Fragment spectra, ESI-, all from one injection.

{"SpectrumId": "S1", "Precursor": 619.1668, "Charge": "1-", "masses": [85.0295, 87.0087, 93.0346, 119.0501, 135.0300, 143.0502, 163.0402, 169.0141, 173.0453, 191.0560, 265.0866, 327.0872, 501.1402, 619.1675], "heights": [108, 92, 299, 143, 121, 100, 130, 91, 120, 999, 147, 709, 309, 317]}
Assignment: Ion C29H31O15-, likely [M-H]- of C29H32O15; structure open. (p = 0.97). CE 27.5.
Peaks: m/z 619.1675 C29H31O15- precursor | m/z 501.1402 C25H25O11- | m/z 327.0872 C18H15O6- | m/z 265.0866 C17H13O3- | m/z 191.0560 C7H11O6- | m/z 173.0453 C7H9O5- | m/z 169.0141 C7H5O5- | m/z 163.0402 C9H7O3- | m/z 143.0502 C10H7O- | m/z 135.0300 C4H7O5- | m/z 119.0501 C8H7O- | m/z 93.0346 C6H5O- | m/z 87.0087 C3H3O3- | m/z 85.0295 C4H5O2-

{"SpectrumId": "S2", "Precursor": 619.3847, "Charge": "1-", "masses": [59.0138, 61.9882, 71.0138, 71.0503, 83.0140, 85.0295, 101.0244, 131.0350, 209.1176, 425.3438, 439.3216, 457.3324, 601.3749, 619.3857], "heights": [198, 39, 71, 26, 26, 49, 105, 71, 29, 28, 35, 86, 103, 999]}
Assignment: Composition C35H55O9-; not identified further. (p = 1.00). CE 27.5.
Peaks: m/z 619.3857 C35H55O9- precursor | m/z 601.3749 C35H53O8- (loss of H2O) | m/z 457.3324 C29H45O4- | m/z 439.3216 C29H43O3- | m/z 425.3438 C29H45O2- | m/z 131.0350 C5H7O4- | m/z 101.0244 C4H5O3- | m/z 85.0295 C4H5O2- | m/z 83.0140 C4H3O2- | m/z 71.0503 C4H7O- | m/z 71.0138 C3H3O2- | m/z 59.0138 C2H3O2-

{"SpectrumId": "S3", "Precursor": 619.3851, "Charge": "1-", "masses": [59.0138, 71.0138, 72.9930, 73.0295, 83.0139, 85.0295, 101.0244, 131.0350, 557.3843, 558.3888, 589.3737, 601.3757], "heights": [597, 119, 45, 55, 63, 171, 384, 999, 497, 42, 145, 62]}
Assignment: Ion C35H55O9-, likely [M-H]- of C35H56O9; structure open. (p = 0.99). CE 27.5.
Peaks: m/z 601.3757 C35H53O8- (loss of H2O) | m/z 589.3737 C34H53O8- (loss of CH2O) | m/z 557.3843 C34H53O6- (loss of CH2O3) | m/z 131.0350 C5H7O4- | m/z 101.0244 C4H5O3- | m/z 85.0295 C4H5O2- | m/z 83.0139 C4H3O2- | m/z 73.0295 C3H5O2- | m/z 72.9930 C2HO3- | m/z 71.0138 C3H3O2- | m/z 59.0138 C2H3O2-

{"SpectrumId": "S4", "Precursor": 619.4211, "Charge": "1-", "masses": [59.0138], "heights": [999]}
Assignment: Composition C36H59O8-; not identified further. (p = 0.94). CE 27.5.
Peaks: m/z 59.0138 C2H3O2-

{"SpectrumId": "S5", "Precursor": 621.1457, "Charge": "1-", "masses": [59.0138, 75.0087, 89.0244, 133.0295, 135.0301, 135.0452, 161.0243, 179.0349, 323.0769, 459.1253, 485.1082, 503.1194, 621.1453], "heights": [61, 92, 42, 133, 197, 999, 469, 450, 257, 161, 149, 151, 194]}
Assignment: Ion C28H29O16-, likely [M-H]- of C28H30O16; structure open. (p = 1.00). CE 27.5.
Peaks: m/z 621.1453 C28H29O16- precursor | m/z 503.1194 C24H23O12- | m/z 485.1082 C24H21O11- | m/z 323.0769 C15H15O8- | m/z 179.0349 C9H7O4- | m/z 161.0243 C9H5O3- | m/z 135.0452 C8H7O2- | m/z 135.0301 C4H7O5- | m/z 133.0295 C8H5O2- | m/z 89.0244 C3H5O3- | m/z 75.0087 C2H3O3- | m/z 59.0138 C2H3O2-

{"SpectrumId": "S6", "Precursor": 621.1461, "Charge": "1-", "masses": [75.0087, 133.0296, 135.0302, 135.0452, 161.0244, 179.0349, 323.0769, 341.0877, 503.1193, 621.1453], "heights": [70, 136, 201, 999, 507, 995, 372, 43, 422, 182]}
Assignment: Ion C28H29O16-, likely [M-H]- of C28H30O16; structure open. (p = 1.00). CE 27.5.
Peaks: m/z 621.1453 C28H29O16- precursor | m/z 503.1193 C24H23O12- | m/z 341.0877 C15H17O9- | m/z 323.0769 C15H15O8- | m/z 179.0349 C9H7O4- | m/z 161.0244 C9H5O3- | m/z 135.0452 C8H7O2- | m/z 135.0302 C4H7O5- | m/z 133.0296 C8H5O2- | m/z 75.0087 C2H3O3-

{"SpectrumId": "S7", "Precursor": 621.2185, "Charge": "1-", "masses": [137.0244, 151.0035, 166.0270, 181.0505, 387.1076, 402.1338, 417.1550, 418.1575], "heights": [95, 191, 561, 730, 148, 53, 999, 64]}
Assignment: Ion C30H37O14-, likely [M-H]- of C30H38O14; structure open. Class: Lignan glycosides. (p = 0.99). CE 27.5.
Peaks: m/z 417.1550 C22H25O8- | m/z 181.0505 C9H9O4- | m/z 166.0270 C8H6O4-• | m/z 137.0244 C7H5O3-
Possible structures for C30H38O14 [M-H]- (probability): COc1cc(C2OCC3C(c4cc(OC)c(OC5OC(COC(C)=O)C(O)C(O)C5O)c(OC)c4)OCC23)cc(OC)c1O, p=0.26 | something else, p=0.74

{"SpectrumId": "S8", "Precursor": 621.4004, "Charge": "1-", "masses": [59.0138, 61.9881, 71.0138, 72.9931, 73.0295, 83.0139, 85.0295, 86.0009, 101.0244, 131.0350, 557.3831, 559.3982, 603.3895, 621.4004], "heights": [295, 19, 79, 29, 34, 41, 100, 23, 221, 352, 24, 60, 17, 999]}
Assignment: Ion C35H57O9-, likely [M-H]- of C35H58O9; structure open. (p = 0.98). CE 27.5.
Peaks: m/z 621.4004 C35H57O9- precursor | m/z 603.3895 C35H55O8- (loss of H2O) | m/z 131.0350 C5H7O4- | m/z 101.0244 C4H5O3- | m/z 85.0295 C4H5O2- | m/z 83.0139 C4H3O2- | m/z 73.0295 C3H5O2- | m/z 72.9931 C2HO3- | m/z 71.0138 C3H3O2- | m/z 59.0138 C2H3O2-

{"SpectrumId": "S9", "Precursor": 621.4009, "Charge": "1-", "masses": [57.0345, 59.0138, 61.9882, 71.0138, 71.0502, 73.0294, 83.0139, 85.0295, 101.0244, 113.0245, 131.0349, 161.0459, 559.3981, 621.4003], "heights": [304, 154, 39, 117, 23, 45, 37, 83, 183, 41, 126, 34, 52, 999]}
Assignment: Composition C35H57O9-; not identified further. (p = 1.00). CE 27.5.
Peaks: m/z 621.4003 C35H57O9- precursor | m/z 161.0459 C6H9O5- | m/z 131.0349 C5H7O4- | m/z 113.0245 C5H5O3- | m/z 101.0244 C4H5O3- | m/z 85.0295 C4H5O2- | m/z 83.0139 C4H3O2- | m/z 73.0294 C3H5O2- | m/z 71.0502 C4H7O- | m/z 71.0138 C3H3O2- | m/z 59.0138 C2H3O2- | m/z 57.0345 C3H5O-

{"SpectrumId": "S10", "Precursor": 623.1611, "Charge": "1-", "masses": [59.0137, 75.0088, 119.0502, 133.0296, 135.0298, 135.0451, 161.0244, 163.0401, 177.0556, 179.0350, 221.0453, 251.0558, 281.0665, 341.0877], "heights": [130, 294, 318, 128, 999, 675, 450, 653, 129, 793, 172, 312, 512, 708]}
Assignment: Composition C28H31O16-; not identified further. (p = 1.00). CE 27.5.
Peaks: m/z 341.0877 C15H17O9- | m/z 281.0665 C13H13O7- | m/z 251.0558 C12H11O6- | m/z 221.0453 C11H9O5- | m/z 179.0350 C9H7O4- | m/z 177.0556 C10H9O3- | m/z 163.0401 C9H7O3- | m/z 161.0244 C9H5O3- | m/z 135.0451 C8H7O2- | m/z 135.0298 C4H7O5- | m/z 133.0296 C8H5O2- | m/z 119.0502 C8H7O- | m/z 75.0088 C2H3O3- | m/z 59.0137 C2H3O2-

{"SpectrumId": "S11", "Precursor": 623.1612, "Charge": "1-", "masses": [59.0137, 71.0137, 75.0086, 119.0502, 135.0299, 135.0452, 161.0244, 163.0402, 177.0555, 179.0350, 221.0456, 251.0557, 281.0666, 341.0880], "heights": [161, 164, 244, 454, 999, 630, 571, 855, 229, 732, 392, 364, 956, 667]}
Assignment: Composition C28H31O16-; not identified further. (p = 1.00). CE 27.5.
Peaks: m/z 341.0880 C15H17O9- | m/z 281.0666 C13H13O7- | m/z 251.0557 C12H11O6- | m/z 221.0456 C11H9O5- | m/z 179.0350 C9H7O4- | m/z 177.0555 C10H9O3- | m/z 163.0402 C9H7O3- | m/z 161.0244 C9H5O3- | m/z 135.0452 C8H7O2- | m/z 135.0299 C4H7O5- | m/z 119.0502 C8H7O- | m/z 75.0086 C2H3O3- | m/z 71.0137 C3H3O2- | m/z 59.0137 C2H3O2-

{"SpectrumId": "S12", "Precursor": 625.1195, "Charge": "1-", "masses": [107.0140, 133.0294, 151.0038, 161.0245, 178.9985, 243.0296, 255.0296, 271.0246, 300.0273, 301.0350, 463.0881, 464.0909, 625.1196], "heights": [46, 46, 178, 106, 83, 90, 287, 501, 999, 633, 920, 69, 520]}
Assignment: [M-H]- of C30H26O15: 3-O-beta-(6''-trans-caffeoyl)-galactopyranosyl quercetin, O=C(C=Cc1ccc(O)c(O)c1)OCC1OC(Oc2c(-c3ccc(O)c(O)c3)oc3cc(O)cc(O)c3c2=O)C(O)C(O)C1O, or an isomer much like it. (p = 0.92). CE 27.5.
Peaks: m/z 625.1196 C30H25O15- precursor | m/z 463.0881 C21H19O12- | m/z 301.0350 C15H9O7- | m/z 300.0273 C15H8O7-• | m/z 243.0296 C13H7O5- | m/z 161.0245 C9H5O3- | m/z 133.0294 C8H5O2-
Possible structures for C30H26O15 [M-H]- (probability): 3-O-beta-(6''-trans-caffeoyl)-galactopyranosyl quercetin, O=C(C=Cc1ccc(O)c(O)c1)OCC1OC(Oc2c(-c3ccc(O)c(O)c3)oc3cc(O)cc(O)c3c2=O)C(O)C(O)C1O, p=0.17 | O=C(C=Cc1ccc(O)c(O)c1)OC1C(Oc2c(-c3ccc(O)c(O)c3)oc3cc(O)cc(O)c3c2=O)OC(CO)C(O)C1O, p=0.14 | something else, p=0.69

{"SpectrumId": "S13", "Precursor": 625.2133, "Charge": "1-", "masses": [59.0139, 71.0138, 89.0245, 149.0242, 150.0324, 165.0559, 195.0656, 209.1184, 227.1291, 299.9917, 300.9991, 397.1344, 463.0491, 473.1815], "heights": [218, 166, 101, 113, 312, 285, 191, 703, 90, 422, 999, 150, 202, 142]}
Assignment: Composition C29H37O15-; not identified further. (p = 0.90). CE 27.5.
Peaks: m/z 473.1815 C25H29O9- | m/z 227.1291 C12H19O4- | m/z 209.1184 C12H17O3- | m/z 165.0559 C9H9O3- | m/z 150.0324 C8H6O3-• | m/z 149.0242 C8H5O3- | m/z 89.0245 C3H5O3- | m/z 71.0138 C3H3O2- | m/z 59.0139 C2H3O2-

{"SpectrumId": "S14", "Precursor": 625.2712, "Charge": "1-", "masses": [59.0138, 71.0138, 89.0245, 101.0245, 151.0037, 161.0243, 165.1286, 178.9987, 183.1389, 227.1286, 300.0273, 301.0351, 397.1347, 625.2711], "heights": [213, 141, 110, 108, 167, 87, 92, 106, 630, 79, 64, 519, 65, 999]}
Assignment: Composition C27H45O16-; not identified further. (p = 0.99). CE 27.5.
Peaks: m/z 625.2711 C27H45O16- precursor | m/z 397.1347 C15H25O12- | m/z 301.0351 C15H9O7- | m/z 300.0273 C15H8O7-• | m/z 227.1286 C12H19O4- | m/z 183.1389 C11H19O2- | m/z 165.1286 C11H17O- | m/z 161.0243 C9H5O3- | m/z 101.0245 C4H5O3- | m/z 89.0245 C3H5O3- | m/z 71.0138 C3H3O2- | m/z 59.0138 C2H3O2-

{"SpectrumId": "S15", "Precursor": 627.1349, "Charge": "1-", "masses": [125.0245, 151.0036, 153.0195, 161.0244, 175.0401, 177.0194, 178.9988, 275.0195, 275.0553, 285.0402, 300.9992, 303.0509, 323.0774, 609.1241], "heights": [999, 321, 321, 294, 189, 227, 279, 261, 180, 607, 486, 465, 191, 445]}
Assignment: Ion C30H27O15-, likely [M-H]- of C30H28O15; structure open. (p = 0.98). CE 27.5.
Peaks: m/z 609.1241 C30H25O14- (loss of H2O) | m/z 323.0774 C15H15O8- | m/z 303.0509 C15H11O7- | m/z 285.0402 C15H9O6- | m/z 275.0195 C13H7O7- | m/z 177.0194 C9H5O4- | m/z 175.0401 C10H7O3- | m/z 161.0244 C9H5O3- | m/z 153.0195 C7H5O4- | m/z 125.0245 C6H5O3-
Possible structures for C30H28O15 [M-H]- (probability): O=C(C=Cc1ccc(O)c(O)c1)OCC1OC(Oc2cc(O)c3c(c2)OC(c2ccc(O)c(O)c2)C(O)C3=O)C(O)C(O)C1O (in silico), p=0.21 | O=C(C=Cc1ccc(O)c(O)c1)OCC1OC(OC2=Cc3c(O)cc(O)cc3OC2c2cc(O)c(O)c(O)c2)C(O)C(O)C1O, p=0.05 | something else, p=0.74

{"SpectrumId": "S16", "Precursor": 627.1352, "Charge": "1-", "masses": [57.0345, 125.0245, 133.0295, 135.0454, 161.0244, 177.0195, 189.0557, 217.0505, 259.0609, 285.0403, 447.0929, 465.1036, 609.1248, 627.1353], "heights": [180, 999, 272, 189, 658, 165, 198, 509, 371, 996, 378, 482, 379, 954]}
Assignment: Ion C30H27O15-, likely [M-H]- of C30H28O15; structure open. (p = 0.99). CE 27.5.
Peaks: m/z 627.1353 C30H27O15- precursor | m/z 609.1248 C30H25O14- (loss of H2O) | m/z 465.1036 C21H21O12- | m/z 447.0929 C21H19O11- | m/z 285.0403 C15H9O6- | m/z 259.0609 C14H11O5- | m/z 217.0505 C12H9O4- | m/z 189.0557 C11H9O3- | m/z 177.0195 C9H5O4- | m/z 161.0244 C9H5O3- | m/z 135.0454 C8H7O2- | m/z 133.0295 C8H5O2- | m/z 125.0245 C6H5O3- | m/z 57.0345 C3H5O-
Possible structures for C30H28O15 [M-H]- (probability): O=C(C=Cc1ccc(O)c(O)c1)OCC1OC(OC2=Cc3c(O)cc(O)cc3OC2c2cc(O)c(O)c(O)c2)C(O)C(O)C1O, p=0.18 | O=C(C=Cc1ccc(O)c(O)c1)OCC1OC(Oc2cc(O)c3c(c2)OC(c2ccc(O)c(O)c2)C(O)C3=O)C(O)C(O)C1O (in silico), p=0.09 | O=C(C=Cc1ccc(O)c(O)c1)OCC1OC(OC2C(=O)c3c(O)cc(O)cc3OC2c2ccc(O)c(O)c2)C(O)C(O)C1O (in silico), p=0.04 | something else, p=0.69

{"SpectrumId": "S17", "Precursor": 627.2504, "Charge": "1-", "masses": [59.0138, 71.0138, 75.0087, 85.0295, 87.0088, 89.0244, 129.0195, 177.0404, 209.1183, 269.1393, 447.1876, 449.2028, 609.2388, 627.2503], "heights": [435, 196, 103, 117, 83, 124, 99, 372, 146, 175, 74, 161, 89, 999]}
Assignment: Ion C26H43O17-, likely [M-H]- of C26H44O17; structure open. (p = 0.97). CE 27.5.
Peaks: m/z 627.2503 C26H43O17- precursor | m/z 449.2028 C20H33O11- | m/z 447.1876 C20H31O11- | m/z 269.1393 C14H21O5- | m/z 209.1183 C12H17O3- | m/z 177.0404 C6H9O6- | m/z 129.0195 C5H5O4- | m/z 89.0244 C3H5O3- | m/z 87.0088 C3H3O3- | m/z 85.0295 C4H5O2- | m/z 75.0087 C2H3O3- | m/z 71.0138 C3H3O2- | m/z 59.0138 C2H3O2-

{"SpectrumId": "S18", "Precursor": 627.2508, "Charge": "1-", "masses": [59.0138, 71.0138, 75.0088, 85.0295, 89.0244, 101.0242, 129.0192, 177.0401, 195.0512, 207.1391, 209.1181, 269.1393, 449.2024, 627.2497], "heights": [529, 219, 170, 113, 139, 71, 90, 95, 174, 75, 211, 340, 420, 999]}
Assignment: Composition C26H43O17-; not identified further. (p = 0.99). CE 27.5.
Peaks: m/z 627.2497 C26H43O17- precursor | m/z 449.2024 C20H33O11- | m/z 269.1393 C14H21O5- | m/z 209.1181 C12H17O3- | m/z 207.1391 C13H19O2- | m/z 195.0512 C6H11O7- | m/z 177.0401 C6H9O6- | m/z 129.0192 C5H5O4- | m/z 101.0242 C4H5O3- | m/z 89.0244 C3H5O3- | m/z 85.0295 C4H5O2- | m/z 75.0088 C2H3O3- | m/z 71.0138 C3H3O2- | m/z 59.0138 C2H3O2-

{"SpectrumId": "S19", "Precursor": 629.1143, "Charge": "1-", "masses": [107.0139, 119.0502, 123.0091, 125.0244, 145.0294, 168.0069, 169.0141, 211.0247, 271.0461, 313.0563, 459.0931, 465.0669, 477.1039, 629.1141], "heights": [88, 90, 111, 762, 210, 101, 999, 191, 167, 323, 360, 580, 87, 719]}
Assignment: C29H26O16, seen as [M-H]-. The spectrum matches 6-O-p-Coumaroyl-1,2-digalloylglucose, O=C(C=Cc1ccc(O)cc1)OCC1OC(OC(=O)c2cc(O)c(O)c(O)c2)C(OC(=O)c2cc(O)c(O)c(O)c2)C(O)C1O (MSI level 2). Isomers are not excluded. Belongs to Tannins. CE 27.5.
Peaks: m/z 629.1141 C29H25O16- precursor | m/z 477.1039 C22H21O12- | m/z 465.0669 C20H17O13- | m/z 459.0931 C22H19O11- | m/z 313.0563 C13H13O9- | m/z 271.0461 C11H11O8- | m/z 211.0247 C9H7O6- | m/z 169.0141 C7H5O5- | m/z 168.0069 C7H4O5-• | m/z 145.0294 C9H5O2- | m/z 125.0244 C6H5O3- | m/z 119.0502 C8H7O-

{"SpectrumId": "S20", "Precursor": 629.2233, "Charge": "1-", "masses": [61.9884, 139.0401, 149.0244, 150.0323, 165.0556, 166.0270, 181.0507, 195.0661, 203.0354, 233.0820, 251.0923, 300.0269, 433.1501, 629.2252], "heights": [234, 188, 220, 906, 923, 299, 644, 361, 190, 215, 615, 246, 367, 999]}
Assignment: Composition C32H37O13-; not identified further. Class: Furanoid lignans. (p = 0.99). CE 27.5.
Peaks: m/z 629.2252 C32H37O13- precursor | m/z 433.1501 C22H25O9- | m/z 251.0923 C13H15O5- | m/z 233.0820 C13H13O4- | m/z 203.0354 C11H7O4- | m/z 195.0661 C10H11O4- | m/z 181.0507 C9H9O4- | m/z 166.0270 C8H6O4-• | m/z 165.0556 C9H9O3- | m/z 150.0323 C8H6O3-• | m/z 149.0244 C8H5O3- | m/z 139.0401 C7H7O3-

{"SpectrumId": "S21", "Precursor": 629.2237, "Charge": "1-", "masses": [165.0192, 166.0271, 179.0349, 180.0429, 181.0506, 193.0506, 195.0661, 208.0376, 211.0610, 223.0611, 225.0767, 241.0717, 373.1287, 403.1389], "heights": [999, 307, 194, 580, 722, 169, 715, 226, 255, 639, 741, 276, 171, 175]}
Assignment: Ion C32H37O13-, likely [M-H]- of C32H38O13; structure open. Class: Furanoid lignans. (p = 0.99). CE 27.5.
Peaks: m/z 373.1287 C20H21O7- | m/z 241.0717 C11H13O6- | m/z 225.0767 C11H13O5- | m/z 223.0611 C11H11O5- | m/z 211.0610 C10H11O5- | m/z 208.0376 C10H8O5-• | m/z 195.0661 C10H11O4- | m/z 193.0506 C10H9O4- | m/z 181.0506 C9H9O4- | m/z 180.0429 C9H8O4-• | m/z 179.0349 C9H7O4- | m/z 166.0271 C8H6O4-• | m/z 165.0192 C8H5O4-

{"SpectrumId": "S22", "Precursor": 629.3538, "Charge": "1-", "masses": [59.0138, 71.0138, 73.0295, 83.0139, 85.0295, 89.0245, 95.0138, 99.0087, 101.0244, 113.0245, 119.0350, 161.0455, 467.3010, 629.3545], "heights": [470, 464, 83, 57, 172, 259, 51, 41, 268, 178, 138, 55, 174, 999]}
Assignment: Ion C32H53O12-, likely [M-H]- of C32H54O12; structure open. (p = 0.98). CE 27.5.
Peaks: m/z 629.3545 C32H53O12- precursor | m/z 467.3010 C26H43O7- | m/z 161.0455 C6H9O5- | m/z 119.0350 C4H7O4- | m/z 113.0245 C5H5O3- | m/z 101.0244 C4H5O3- | m/z 99.0087 C4H3O3- | m/z 95.0138 C5H3O2- | m/z 89.0245 C3H5O3- | m/z 85.0295 C4H5O2- | m/z 83.0139 C4H3O2- | m/z 73.0295 C3H5O2- | m/z 71.0138 C3H3O2- | m/z 59.0138 C2H3O2-

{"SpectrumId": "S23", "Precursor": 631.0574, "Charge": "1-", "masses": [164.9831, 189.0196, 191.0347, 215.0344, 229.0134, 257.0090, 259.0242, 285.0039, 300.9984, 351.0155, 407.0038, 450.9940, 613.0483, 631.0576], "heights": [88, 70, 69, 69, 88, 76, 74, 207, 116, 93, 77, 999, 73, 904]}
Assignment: Ion C27H19O18-, likely [M-H]- of C27H20O18; structure open. (p = 0.99). CE 27.5.
Peaks: m/z 631.0576 C27H19O18- precursor | m/z 613.0483 C27H17O17- (loss of H2O) | m/z 215.0344 C12H7O4- | m/z 191.0347 C10H7O4-

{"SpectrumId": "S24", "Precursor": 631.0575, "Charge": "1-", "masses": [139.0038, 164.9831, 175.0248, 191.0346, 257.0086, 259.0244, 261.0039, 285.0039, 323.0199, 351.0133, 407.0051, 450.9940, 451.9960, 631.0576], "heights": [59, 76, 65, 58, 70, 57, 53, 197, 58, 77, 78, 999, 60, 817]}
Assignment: Ion C27H19O18-, likely [M-H]- of C27H20O18; structure open. (p = 0.99). CE 27.5.
Peaks: m/z 631.0576 C27H19O18- precursor | m/z 259.0244 C13H7O6- | m/z 191.0346 C10H7O4- | m/z 175.0248 C6H7O6-

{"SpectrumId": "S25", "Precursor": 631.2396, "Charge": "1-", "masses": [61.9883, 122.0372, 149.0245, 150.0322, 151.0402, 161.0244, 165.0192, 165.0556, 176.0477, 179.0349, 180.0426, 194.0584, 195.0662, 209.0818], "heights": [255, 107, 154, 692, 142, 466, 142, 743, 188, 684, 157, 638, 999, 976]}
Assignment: Composition C32H39O13-; not identified further. (p = 1.00). CE 27.5.
Peaks: m/z 209.0818 C11H13O4- | m/z 195.0662 C10H11O4- | m/z 194.0584 C10H10O4-• | m/z 180.0426 C9H8O4-• | m/z 179.0349 C9H7O4- | m/z 176.0477 C10H8O3-• | m/z 165.0556 C9H9O3- | m/z 165.0192 C8H5O4- | m/z 161.0244 C9H5O3- | m/z 151.0402 C8H7O3- | m/z 150.0322 C8H6O3-• | m/z 149.0245 C8H5O3- | m/z 122.0372 C7H6O2-•

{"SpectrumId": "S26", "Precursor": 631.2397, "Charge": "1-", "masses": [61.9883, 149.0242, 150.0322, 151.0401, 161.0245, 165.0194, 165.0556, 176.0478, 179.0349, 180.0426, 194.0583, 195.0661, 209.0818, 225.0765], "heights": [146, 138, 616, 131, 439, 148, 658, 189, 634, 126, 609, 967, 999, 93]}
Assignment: Composition C32H39O13-; not identified further. (p = 1.00). CE 27.5.
Peaks: m/z 225.0765 C11H13O5- | m/z 209.0818 C11H13O4- | m/z 195.0661 C10H11O4- | m/z 194.0583 C10H10O4-• | m/z 180.0426 C9H8O4-• | m/z 179.0349 C9H7O4- | m/z 176.0478 C10H8O3-• | m/z 165.0556 C9H9O3- | m/z 165.0194 C8H5O4- | m/z 161.0245 C9H5O3- | m/z 151.0401 C8H7O3- | m/z 150.0322 C8H6O3-• | m/z 149.0242 C8H5O3-

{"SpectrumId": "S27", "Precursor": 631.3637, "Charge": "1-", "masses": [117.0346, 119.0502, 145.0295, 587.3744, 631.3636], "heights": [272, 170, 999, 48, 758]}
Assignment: Ion C39H51O7-, likely [M-H]- of C39H52O7; structure open. (p = 0.99). CE 27.5.
Peaks: m/z 631.3636 C39H51O7- precursor | m/z 587.3744 C38H51O5- (loss of CO2) | m/z 145.0295 C9H5O2- | m/z 119.0502 C8H7O- | m/z 117.0346 C8H5O-
Possible structures for C39H52O7 [M-H]- (probability): C=C1C(C)CCC2(C(=O)O)CCC3(C)C(=CCC4C5(C)CC(O)C(O)C(C)(COC(=O)C=Cc6ccc(O)cc6)C5CCC43C)C12, p=0.08 | 3-O-trans-p-coumaroyl actinidic acid, C=C1CCC2(C(=O)O)CCC3(C)C(=CCC4C5(C)CC(O)C(OC(=O)C=Cc6ccc(O)cc6)C(C)(CO)C5CCC43C)C2C1C, p=0.04 | something else, p=0.88

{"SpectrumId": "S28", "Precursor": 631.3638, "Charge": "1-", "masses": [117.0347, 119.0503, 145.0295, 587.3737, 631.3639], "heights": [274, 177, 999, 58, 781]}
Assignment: Ion C39H51O7-, likely [M-H]- of C39H52O7; structure open. (p = 0.99). CE 27.5.
Peaks: m/z 631.3639 C39H51O7- precursor | m/z 587.3737 C38H51O5- (loss of CO2) | m/z 145.0295 C9H5O2- | m/z 119.0503 C8H7O- | m/z 117.0347 C8H5O-
Possible structures for C39H52O7 [M-H]- (probability): C=C1C(C)CCC2(C(=O)O)CCC3(C)C(=CCC4C5(C)CC(O)C(O)C(C)(COC(=O)C=Cc6ccc(O)cc6)C5CCC43C)C12, p=0.08 | 3-O-trans-p-coumaroyl actinidic acid, C=C1CCC2(C(=O)O)CCC3(C)C(=CCC4C5(C)CC(O)C(OC(=O)C=Cc6ccc(O)cc6)C(C)(CO)C5CCC43C)C2C1C, p=0.04 | something else, p=0.88

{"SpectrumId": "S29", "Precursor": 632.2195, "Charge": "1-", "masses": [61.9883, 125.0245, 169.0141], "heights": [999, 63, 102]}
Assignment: Formula only (level 4): ion C27H38NO16-; adduct uncertain. CE 27.5.
Peaks: m/z 169.0141 C7H5O5- | m/z 125.0245 C6H5O3-

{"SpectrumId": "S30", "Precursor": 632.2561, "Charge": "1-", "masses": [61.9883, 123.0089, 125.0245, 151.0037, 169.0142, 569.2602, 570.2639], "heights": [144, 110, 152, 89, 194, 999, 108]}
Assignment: Level 4: C28H42NO15-. CE 27.5.
Peaks: m/z 169.0142 C7H5O5- | m/z 125.0245 C6H5O3-

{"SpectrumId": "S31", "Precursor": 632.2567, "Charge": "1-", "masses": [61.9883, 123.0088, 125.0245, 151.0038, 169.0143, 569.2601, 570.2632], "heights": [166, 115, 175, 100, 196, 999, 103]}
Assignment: Precursor ion composition C28H42NO15-; no structure assigned. CE 27.5.
Peaks: m/z 169.0143 C7H5O5- | m/z 125.0245 C6H5O3-

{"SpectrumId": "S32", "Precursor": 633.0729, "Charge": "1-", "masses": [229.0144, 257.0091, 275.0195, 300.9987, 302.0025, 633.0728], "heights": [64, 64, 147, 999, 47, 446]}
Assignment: Ion C27H21O18-, likely [M-H]- of C27H22O18; structure open. Class: Tannins. (p = 1.00). CE 27.5.
Peaks: m/z 633.0728 C27H21O18- precursor | m/z 275.0195 C13H7O7-

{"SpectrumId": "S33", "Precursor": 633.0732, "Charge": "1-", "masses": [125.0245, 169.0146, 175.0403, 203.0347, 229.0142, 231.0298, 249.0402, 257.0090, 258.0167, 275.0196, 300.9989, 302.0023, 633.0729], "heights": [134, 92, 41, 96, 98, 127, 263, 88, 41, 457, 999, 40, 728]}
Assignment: Ion C27H21O18-, likely [M-H]- of C27H22O18; structure open. (p = 0.99). CE 27.5.
Peaks: m/z 633.0729 C27H21O18- precursor | m/z 275.0196 C13H7O7- | m/z 249.0402 C12H9O6- | m/z 231.0298 C12H7O5- | m/z 203.0347 C11H7O4- | m/z 175.0403 C10H7O3- | m/z 169.0146 C7H5O5- | m/z 125.0245 C6H5O3-

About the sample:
Study organism: Rosa multiflora
Mass spectrometer: Q Exactive
Title: Reference metabolome of Rosa multiflora, several tissues, redundant spectra removed
